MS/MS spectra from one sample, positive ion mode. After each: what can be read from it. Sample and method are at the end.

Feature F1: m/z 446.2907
81.0702 96 C6H9+
85.0650 70 C5H9O+
93.0701 237 C7H9+
105.0701 166 C8H9+
119.0855 94 C9H11+
151.0752 74 C9H11O2+
161.1326 134 C12H17+
197.0811 999 C10H13O4+
231.1018 78 C14H15O3+
237.1125 73 C13H17O4+
Result: Ion formula C26H40NO5+; adduct and structure open. Retention 6.5 min.

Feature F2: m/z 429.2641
81.0702 93 C6H9+
91.0543 57 C7H7+
93.0700 189 C7H9+
95.0859 57 C7H11+
105.0702 120 C8H9+
119.0856 98 C9H11+
133.1011 57 C10H13+
161.1330 87 C12H17+
197.0810 999 C10H13O4+
237.1124 82 C13H17O4+
Result: Ion formula C26H37O5+; adduct and structure open. Retention 6.5 min.

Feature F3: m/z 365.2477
81.0703 337 C6H9+
95.0493 94 C6H7O+
95.0855 101 C7H11+
119.0856 105 C9H11+
123.1168 889 C9H15+
151.1119 999 C10H15O+
161.0964 286 C11H13O+
217.1589 254 C15H21O+
223.1123 131 C16H15O+
273.1856 124 C18H25O2+ (loss of C7H8)
Result: Ion formula C25H33O2+; adduct and structure open. Retention 8.6 min.

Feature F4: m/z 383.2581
81.0702 212 C6H9+
85.0650 249 C5H9O+
107.0854 283 C8H11+
109.1013 182 C8H13+
125.0963 202 C8H13O+
143.1070 345 C8H15O2+
151.0757 999 C9H11O2+
157.1014 181 C12H13+
191.1073 320 C12H15O2+
383.2573 255 C25H35O3+ (precursor)
Result: Best ion formula, uncertain: C25H35O3+. This ion alone may not settle the call. Retention 6.3 min.

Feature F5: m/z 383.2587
81.0703 111 C6H9+
85.0650 190 C5H9O+
109.1013 153 C8H13+
151.0756 999 C9H11O2+
189.0911 139 C12H13O2+
191.1068 280 C12H15O2+
203.1068 99 C13H15O2+
217.1226 97 C14H17O2+
365.2475 105 C25H33O2+ (loss of H2O)
383.2585 190 C25H35O3+ (precursor)
Result: Precursor ion composition C25H35O3+; no structure assigned. Retention 6.4 min.

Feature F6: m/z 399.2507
83.0857 256 C6H11+
98.9842 149 H4O4P+
101.0962 381 C6H13O+ (piece *CCOCCCC)
124.9999 58 C2H6O4P+
143.0105 172 C2H8O5P+
199.0732 999 C6H16O5P+
225.0891 26 C8H18O5P+
243.0997 34 C8H20O6P+
299.1621 432 C12H28O6P+ (piece *OP(=O)(OCCOCCCC)OCCOCCCC)
399.2503 83 C18H40O7P+ (precursor)
Result: Putatively Tri(butoxyethyl)phosphate (C18H39O7P, [M+H]+): CCCCOCCOP(=O)(OCCOCCCC)OCCOCCCC Isomers are not excluded. Retention 5.2 min.

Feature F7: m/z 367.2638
93.0700 428 C7H9+
107.0860 285 C8H11+
119.0857 299 C9H11+
121.1010 317
145.1012 308 C11H13+
157.1011 317 C12H13+
203.1438 297 C14H19O+
205.1591 999 C14H21O+
218.1672 319 C15H22O+•
367.2644 428 C25H35O2+ (precursor)
Result: Ion formula C25H35O2+; adduct and structure open. Retention 7.5 min.
Chance of each structure: CC(C=O)=CC=CC=C(C)C=CC=C(C)C=CC1(O)C(C)(C)CCCC1(C)O as [M+H-H2O]+, p=0.20; CC(C=O)=CC=CC=C(C)C=CC=C(C)C1C=C2C(C)(C)CCCC2(C)O1 as [M+H]+, p=0.08; 3-hydroxy-12'-apo-beta-carotenal, CC(C=O)=CC=CC=C(C)C=CC=C(C)C=CC1=C(C)CC(O)CC1(C)C as [M+H]+, p=0.03; none of these, p=0.69

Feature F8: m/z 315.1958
105.0336 57
149.0598 281
151.0757 61
171.0807 36 C12H11O+
187.1118 999 C13H15O+
199.1116 92 C14H15O+
213.1273 53 C15H17O+
227.1433 61 C16H19O+ (loss of C4H8O2)
269.1902 98 C19H25O+ (loss of CH2O2)
315.1956 700 C20H27O3+ (precursor)
Result: Tentative: 1,4a-dimethyl-9-oxo-7-propan-2-yl-3,4,10,10a-tetrahydro-2H-phenanthrene-1-carboxylic acid (C20H26O3, [M+H]+), CC(C)c1ccc2c(c1)C(=O)CC1C(C)(C(=O)O)CCCC21C, or a close isomer. Retention 4.8 min.

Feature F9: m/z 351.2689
81.0701 999 C6H9+
93.0700 635 C7H9+
105.0700 659 C8H9+
107.0857 809 C8H11+
109.1013 744 C8H13+
119.0857 843 C9H11+
131.0857 607 C10H11+
145.1013 691 C11H13+
157.1015 765 C12H13+
161.0963 672 C11H13O+
Result: Ion formula C25H35O+; adduct and structure open. Class: Prenol lipids. Retention 8.7 min.

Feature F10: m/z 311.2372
93.0699 999 C7H9+
95.0492 659 C6H7O+
95.0856 911 C7H11+
105.0699 514 C8H9+
107.0855 552 C8H11+
109.1012 470 C8H13+
119.0856 728 C9H11+
121.1012 652
133.1012 445 C10H13+
159.1169 592 C12H15+
Result: Ion formula C22H31O+; adduct and structure open. Retention 7.9 min.

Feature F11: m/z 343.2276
80.9481 240
81.0701 231 C6H9+
95.0856 169 C7H11+
105.0339 257 C7H5O+
119.0855 161 C9H11+
123.1169 999 C9H15+
133.1013 361 C10H13+
161.0962 457 C11H13O+
163.0756 376 C10H11O2+
343.2292 238 C22H31O3+ (precursor)
Result: Ion formula C22H31O3+; adduct and structure open. Retention 7.6 min.
Chance of each structure: CC(=O)OC(=O)C=C(C)C=CC=C(C)C=CC1=C(C)CCCC1(C)C as [M+H]+, p=0.44; CC(C=CC1=C(C)CCCC1(C)C)=CC=CC(C)=CC(=O)OCC=O as [M+H]+, p=0.13; CC(C=CC1=C(C)CCCC1(C)C)=CC=CC(C)=CC(=O)CC(=O)O as [M+H]+, p=0.04; CC(=O)OC(=O)C=C(C)C=CC(O)C(C)=CCC1=C(C)CCCC1(C)C as [M+H-H2O]+, p=0.04; none of these, p=0.35

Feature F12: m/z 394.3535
89.0599 863
107.0703 85 C4H11O3+
133.0861 394
145.8357 22
151.0967 93 C6H15O4+
177.1120 140
195.1230 999 C8H19O5+
286.7054 24
377.3271 30
394.3481 127
Result: Ion C21H48NO5+, likely [M+NH4]+ of C21H44O5; structure open. Retention 6.2 min.
Chance of each structure for C21H44O5 [M+NH4]+: 2-[2-[2-(2-tridecoxyethoxy)ethoxy]ethoxy]ethanol, CCCCCCCCCCCCCOCCOCCOCCOCCO, p=0.13; 2-[2-[2-(2-tridecan-7-yloxyethoxy)ethoxy]ethoxy]ethanol, CCCCCCC(CCCCCC)OCCOCCOCCOCCO, p=0.06; CCCCCCCCCCCC(C)OCCOCCOCCOCCO (in silico), p=0.04; none of these, p=0.77

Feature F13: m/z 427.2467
109.1011 15 C8H13+
134.9373 18
167.1044 139 C8H16NaO2+
189.0173 83
197.0794 18 C8H14NaO4+
301.1407 105 C16H22NaO4+
315.1213 151 C16H20NaO5+
427.2462 999 C24H36NaO5+ (precursor)
Result: Ion C24H36NaO5+, likely [M+Na]+ of C24H36O5; structure open. Retention 6.7 min.
Chance of each structure for C24H36O5 [M+Na]+: CCCCC(CC)COC(=O)c1ccccc1C(=O)OCC(CC)CCC(C)=O (in silico), p=0.08; 2-O-octanoyl 1-O-octyl benzene-1,2-dicarboxylate, CCCCCCCCOC(=O)c1ccccc1C(=O)OC(=O)CCCCCCC, p=0.05; none of these, p=0.87

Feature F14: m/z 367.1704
91.0544 999 C7H7+
105.0337 202 C7H5O+
105.0700 486 C8H9+
117.0699 145 C9H9+
217.1014 82 C17H13+
221.0959 50 C16H13O+
229.1015 66 C18H13+
243.1180 79 C19H15+
289.1224 48 C20H17O2+ (loss of C6H6)
367.1701 728 C26H23O2+ (precursor)
Result: Ion C26H23O2+, likely [M+H]+ of C26H22O2; structure open. Retention 6.3 min.

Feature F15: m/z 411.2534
80.9482 34
81.0703 40 C6H9+
105.0702 57 C8H9+
119.0855 42 C9H11+
161.1326 345 C12H17+
197.0811 343 C10H13O4+
201.1643 42 C15H21+
211.0963 42 C11H15O4+
394.4211 34
411.2531 999 C26H35O4+ (precursor)
Result: Ion formula C26H35O4+; adduct and structure open. Retention 6.5 min.

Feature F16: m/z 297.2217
93.0700 446 C7H9+
95.0856 763 C7H11+
105.0700 538 C8H9+
107.0856 400 C8H11+
119.0856 446 C9H11+
121.1013 999
123.1169 681 C9H15+
133.1013 627 C10H13+
145.1013 479 C11H13+
157.1014 626 C12H13+
Result: Ion formula C21H29O+; adduct and structure open. Retention 7.5 min.

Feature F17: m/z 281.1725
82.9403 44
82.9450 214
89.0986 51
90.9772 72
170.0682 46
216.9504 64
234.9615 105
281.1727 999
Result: No annotation. Retention 5.3 min.

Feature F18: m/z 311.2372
81.0701 508 C6H9+
93.0700 615 C7H9+
95.0492 293 C6H7O+
95.0856 548 C7H11+
97.0650 361 C6H9O+
105.0699 373 C8H9+
119.0859 328 C9H11+
121.1012 339
123.1169 999 C9H15+
145.1013 355 C11H13+
Result: Ion formula C22H31O+; adduct and structure open. Retention 7.8 min.
Chance of each structure: Desogestrel, C#CC1(O)CCC2C3CCC4=CCCCC4C3C(=C)CC21CC as [M+H]+, p=0.07; CC(C=CC=C(C)C1=CC2=C(C)CCCC2(C)CCC1)=CC=O as [M+H]+, p=0.07; CC(C=CC=C(C)C1=CC2=C(CCC1)CCCC2(C)C)=CC=O as [M+H]+, p=0.06; CC12Cc3cocc3CC1CCC1C2CCC2(C)C1CCC2(C)O as [M+H-H2O]+, p=0.04; none of these, p=0.76

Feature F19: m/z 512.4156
89.0598 999 C4H9O2+
133.0860 769 C6H13O3+
177.1125 204 C8H17O4+
188.1773 22
195.1223 21
239.1483 25
283.1755 39
327.2015 486 C14H31O8+
Result: Ion C26H58NO8+, likely [M+NH4]+ of C26H54O8; structure open. Class: Organooxygen compounds. Retention 5.6 min.
Chance of each structure for C26H54O8 [M+NH4]+: Dodecylheptaglycol, CCCCCCCCCCCCOCCOCCOCCOCCOCCOCCOCCO, p=0.30; CCCCCCCCCCC(C)OCCOCCOCCOCCOCCOCCOCCO (in silico), p=0.05; none of these, p=0.65

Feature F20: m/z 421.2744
93.0700 522 C7H9+
95.0492 762 C6H7O+
105.0700 999 C8H9+
109.1013 576 C8H13+
119.0856 949 C9H11+
133.1012 452 C10H13+
145.1013 878 C11H13+
147.1169 563 C11H15+
157.1013 734 C12H13+
209.1326 443 C16H17+
Result: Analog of Drospirenone (CC12CCC(=O)C=C1C1CC1C1C2CCC2(C)C1C1CC1C21CCC(=O)O1); mass difference +54.0470, +C4H6. 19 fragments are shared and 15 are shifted. Formula C28H36O3, [M+H]+. Treat the relationship as a lead only. Retention 7.1 min.

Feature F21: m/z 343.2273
95.0493 598 C6H7O+
109.0649 282 C7H9O+
119.0857 514 C9H11+
123.1169 414 C9H15+
133.1013 407 C10H13+
161.1326 466 C12H17+
175.1483 999 C13H19+
215.1799 295 C16H23+
283.2059 403 C20H27O+ (loss of C2H4O2)
343.2274 311 C22H31O3+ (precursor)
Result: Ion formula C22H31O3+; adduct and structure open. Retention 7.7 min.

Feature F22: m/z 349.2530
95.0856 915 C7H11+
105.0699 533 C8H9+
107.0856 392 C8H11+
109.1012 407 C8H13+
119.0856 556 C9H11+
121.1012 999
123.1168 728 C9H15+
133.1012 403 C10H13+
145.1012 537 C11H13+
157.1013 634 C12H13+
Result: Ion formula C25H33O+; adduct and structure open. Retention 7.9 min.
Chance of each structure: CC(C=O)=CC=CC=C(C)C=CC=C(C)C=CC1C(C)=CC(O)CC1(C)C as [M+H-H2O]+, p=0.09; CC(C=O)=CC=CC=C(C)C=CC=C(C)C=CC1C(C)=CC=CC1(C)C as [M+H]+ (in silico), p=0.04; CC(C)=CC=CC(C)=CC=CC(C)=CC=CC=C(C)C=CC=C(C)C=O as [M+H]+ (in silico), p=0.03; none of these, p=0.84

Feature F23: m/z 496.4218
89.0599 999
133.0861 584
177.1126 209
195.1225 37
221.1396 21
239.1497 31
283.1755 594 C12H27O7+
341.9101 22
Result: Ion C26H58NO7+, likely [M+NH4]+ of C26H54O7; structure open. Retention 6.7 min.
Chance of each structure for C26H54O7 [M+NH4]+: 3,6,9,12,15,18-Hexaoxadotriacontan-1-ol, CCCCCCCCCCCCCCOCCOCCOCCOCCOCCOCCO, p=0.30; CCCCCCCCCCCCC(C)OCCOCCOCCOCCOCCOCCO (in silico), p=0.07; none of these, p=0.63

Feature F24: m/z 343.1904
105.0337 254 C7H5O+
109.1014 513 C8H13+
163.0752 260 C10H11O2+
197.0810 999 C10H13O4+
237.0907 149
279.1377 479 C19H19O2+ (loss of C2H8O2)
311.1646 248 C20H23O3+ (loss of CH4O)
325.1801 131 C21H25O3+ (loss of H2O)
328.1664 253 C20H24O4+•
343.1886 211 C21H27O4+ (precursor)
Result: Ion formula C21H27O4+; adduct and structure open. Retention 4.9 min.

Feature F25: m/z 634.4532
85.1013 215 C6H13+
87.0444 111 C4H7O2+
89.0598 999 C4H9O2+
121.0649 252 C8H9O+
133.0861 719 C6H13O3+
165.0914 127 C10H13O2+
177.1124 164 C8H17O4+
247.2065 206 C17H27O+
291.2316 454 C19H31O2+
617.4236 141 C33H61O10+ (loss of NH3)
Result: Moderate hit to Nonoxynol-9, C(COCCOCCOCCO)OCCOCCOCCOCCOCCOc1ccc(CCCCCCCCC)cc1; C33H60O10 as [M+NH4]+. The formula is firmer than the structure. Retention 5.4 min.

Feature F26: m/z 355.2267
93.0700 500 C7H9+
95.0492 999 C6H7O+
105.0699 633 C8H9+
107.0857 534 C8H11+
119.0856 578 C9H11+
133.1010 584 C10H13+
145.1013 628 C11H13+
157.1016 521 C12H13+
159.1170 480 C12H15+
171.1171 501 C13H15+
Result: Ion formula C23H31O3+; adduct and structure open. Retention 5.7 min.

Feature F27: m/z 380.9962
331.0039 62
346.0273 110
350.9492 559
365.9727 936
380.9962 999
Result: No confident match or formula. Retention 8.2 min.

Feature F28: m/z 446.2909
81.0702 93 C6H9+
93.0700 278 C7H9+
105.0702 151 C8H9+
107.0858 71 C8H11+
119.0857 83 C9H11+
151.0756 75 C9H11O2+
161.1326 169 C12H17+
181.0857 63 C10H13O3+
197.0810 999 C10H13O4+
237.1123 101 C13H17O4+
Result: Ion formula C26H40NO5+; adduct and structure open. Retention 6.4 min.

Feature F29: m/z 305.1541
83.0493 100 C5H7O+
83.0856 80 C6H11+
90.9768 109
91.0544 122 C7H7+
105.0333 97 C7H5O+
143.0857 77 C11H11+
181.1015 164 C14H13+
199.1117 154 C14H15O+
227.1069 999 C15H15O2+ (loss of C6H6)
305.1542 632 C21H21O2+ (precursor)
Result: Ion C21H21O2+, likely [M+H]+ of C21H20O2; structure open. Retention 5.7 min.

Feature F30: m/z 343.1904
105.0337 238 C7H5O+
151.0747 204 C9H11O2+
159.1172 124 C12H15+
163.0759 302 C10H11O2+
197.0811 999 C10H13O4+
264.1140 127 C18H16O2+•
279.1379 346 C19H19O2+ (loss of C2H8O2)
311.1651 235 C20H23O3+ (loss of CH4O)
328.1672 304 C20H24O4+•
343.1890 158 C21H27O4+ (precursor)
Result: Ion formula C21H27O4+; adduct and structure open. Retention 5.1 min.

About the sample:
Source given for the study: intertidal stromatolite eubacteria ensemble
MS platform: Q Exactive
Preparation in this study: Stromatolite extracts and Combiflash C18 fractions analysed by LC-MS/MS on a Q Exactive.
Run details: setting: intertidal pool
Study: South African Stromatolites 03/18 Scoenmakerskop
